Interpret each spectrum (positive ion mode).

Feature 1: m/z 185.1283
'126.091': 100 "C7H12NO+ loss of C2H5NO", '168.102': 30 "C9H14NO2+ loss of NH3", '125.107': 26 "C7H13N2+ loss of C2H4O2", '185.128': 17 "precursor", '140.107': 17 "C8H14NO+ loss of CH3NO", '143.118': 12 "C7H15N2O+ loss of C2H2O", '98.060': 8 "C5H8NO+ loss of C4H9NO", '100.076': 7 "C5H10NO+ loss of C4H7NO", '84.960': 5, '138.091': 5 "C8H12NO+ loss of CH5NO", '107.086': 4 "C8H11+ loss of CH6N2O2", '166.086': 4, '163.003': 3, '135.008': 3, '149.071': 3, '81.070': 3, '127.095': 3, '109.065': 2, '86.096': 2, '149.096': 2, '121.101': 2, '70.065': 2
-> The ion is C9H17N2O2+. Estimated probability 0.98. Elutes at 107 s.

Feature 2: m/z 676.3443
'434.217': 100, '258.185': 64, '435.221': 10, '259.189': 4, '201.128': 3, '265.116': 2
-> Not annotated. Elutes at 106 s.

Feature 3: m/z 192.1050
'69.070': 100 "C5H9+", '175.079': 78 "C8H15O2S+ loss of NH3", '115.075': 62 "C6H11O2+ loss of C2H7NS", '97.065': 27 "C6H9O+ loss of C2H9NOS", '61.011': 26 "C2H5S+", '73.065': 16 "C4H9O+", '87.026': 8 "C4H7S+", '176.082': 4, '129.037': 3, '70.073': 2
-> The ion is C8H18NO2S+. Estimated probability 1.00. Elutes at 108 s.

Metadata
Source: Homo sapiens
Acquired on: Q Exactive
Sample: clinical group: type 1 diabetes, overweight; method: C18 RP-UHPLC, positive mode, Q Exactive; material: urine
Title: IIN - Seed Urine Data
